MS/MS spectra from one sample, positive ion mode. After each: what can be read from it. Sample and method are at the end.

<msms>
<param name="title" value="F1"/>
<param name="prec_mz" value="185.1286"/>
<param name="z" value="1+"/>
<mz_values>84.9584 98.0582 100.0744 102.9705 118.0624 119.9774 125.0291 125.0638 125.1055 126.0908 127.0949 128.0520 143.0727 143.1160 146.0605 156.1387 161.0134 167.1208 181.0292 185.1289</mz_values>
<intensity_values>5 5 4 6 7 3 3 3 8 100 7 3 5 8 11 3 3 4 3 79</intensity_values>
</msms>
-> Likely formula C9H16N2O2 ([M+H]+, ion C9H17N2O2+). Retention 2.1 min.
Possible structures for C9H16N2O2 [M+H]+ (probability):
- N-[3-(2-oxopyrrolidin-1-yl)propyl]acetamide, CC(=O)NCCCN1CCCC1=O (0.39)
- N-(4-acetamidobutyl)prop-2-enamide, C=CC(=O)NCCCCNC(C)=O (in silico) (0.04)
- something else (0.57)
Annotated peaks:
- 126.0908 C7H12NO+ loss of C2H5NO
- 185.1289 C9H17N2O2+ (precursor)

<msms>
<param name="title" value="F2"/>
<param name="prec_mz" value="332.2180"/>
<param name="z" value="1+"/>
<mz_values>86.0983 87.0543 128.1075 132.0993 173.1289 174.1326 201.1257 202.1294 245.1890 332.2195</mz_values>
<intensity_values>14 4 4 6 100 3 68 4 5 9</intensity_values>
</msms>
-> Likely formula C15H29N3O5 ([M+H]+, ion C15H30N3O5+). Likely class: Carboxylic acids and derivatives. Retention 3.1 min.
Possible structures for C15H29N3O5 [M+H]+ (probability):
- Ser-Leu-Leu, CC(C)CC(NC(=O)C(CC(C)C)NC(=O)C(N)CO)C(=O)O (0.23)
- Ser-Leu-Ile, CCC(C)C(NC(=O)C(CC(C)C)NC(=O)C(N)CO)C(=O)O (0.09)
- Ser-Ile-Leu, CCC(C)C(NC(=O)C(N)CO)C(=O)NC(CC(C)C)C(=O)O (0.07)
- Ser-Ile-Ile, CCC(C)C(NC(=O)C(NC(=O)C(N)CO)C(C)CC)C(=O)O (0.05)
- something else (0.56)
Annotated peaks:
- 128.1075 C7H14NO+
- 173.1289 C8H17N2O2+
- 201.1257 C12H15N3+•
- 332.2195 C15H30N3O5+ (precursor)

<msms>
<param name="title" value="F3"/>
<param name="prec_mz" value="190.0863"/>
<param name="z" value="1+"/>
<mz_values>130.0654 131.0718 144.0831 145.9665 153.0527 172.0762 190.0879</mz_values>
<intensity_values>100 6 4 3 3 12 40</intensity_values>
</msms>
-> Likely formula C11H11NO2 ([M+H]+, ion C11H12NO2+). Retention 4.2 min.
Possible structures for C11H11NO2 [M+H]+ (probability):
- Indole-3-propionic acid, O=C(O)CCc1c[nH]c2ccccc12 (0.17)
- something else (0.83)
Annotated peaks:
- 130.0654 C9H8N+ loss of C2H4O2
- 172.0762 C11H10NO+ loss of H2O
- 190.0879 C11H12NO2+ (precursor)

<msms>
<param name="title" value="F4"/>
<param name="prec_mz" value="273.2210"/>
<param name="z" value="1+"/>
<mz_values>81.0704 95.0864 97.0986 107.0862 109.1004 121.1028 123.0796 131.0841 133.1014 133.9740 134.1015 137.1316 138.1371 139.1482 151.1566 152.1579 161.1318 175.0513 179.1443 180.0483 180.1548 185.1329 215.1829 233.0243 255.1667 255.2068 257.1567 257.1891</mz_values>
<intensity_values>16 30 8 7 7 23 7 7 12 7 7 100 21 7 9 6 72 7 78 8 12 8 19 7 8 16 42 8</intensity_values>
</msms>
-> Composition C19H29O+; not identified further. Retention 5.4 min.
Annotated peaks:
- 81.0704 C6H9+
- 95.0864 C7H11+
- 107.0862 C8H11+
- 109.1004 C8H13+
- 123.0796 C8H11O+
- 133.1014 C10H13+
- 137.1316 C10H17+
- 139.1482 C10H19+
- 161.1318 C12H17+
- 185.1329 C14H17+ loss of C5H12O
- 257.1891 C18H25O+ loss of CH4

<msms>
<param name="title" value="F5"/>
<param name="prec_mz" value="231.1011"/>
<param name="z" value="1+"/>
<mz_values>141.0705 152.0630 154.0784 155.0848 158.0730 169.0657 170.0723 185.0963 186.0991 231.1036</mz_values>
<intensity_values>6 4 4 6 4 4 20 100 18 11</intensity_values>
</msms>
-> Likely formula C14H14O3 ([M+H]+, ion C14H15O3+). Likely class: Naphthalenes. Retention 5.7 min.
Annotated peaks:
- 141.0705 C11H9+ loss of C3H6O3
- 155.0848 C12H11+ loss of C2H4O3
- 169.0657 C12H9O+ loss of C2H6O2
- 170.0723 C12H10O+•
- 185.0963 C13H13O+ loss of CH2O2
- 231.1036 C14H15O3+ (precursor)

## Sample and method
Organism: Homo sapiens
Instrument: maXis 4G
Preparation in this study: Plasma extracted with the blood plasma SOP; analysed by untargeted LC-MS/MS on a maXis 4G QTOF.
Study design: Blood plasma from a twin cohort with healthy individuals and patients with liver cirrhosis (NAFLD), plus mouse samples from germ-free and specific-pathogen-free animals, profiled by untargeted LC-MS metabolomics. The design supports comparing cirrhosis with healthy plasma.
Clinical group: healthy
Material: blood plasma
Dataset: Nobel twin study blood plasma
Tags: blood, serum, twins, NAFLD, Cirrhosis
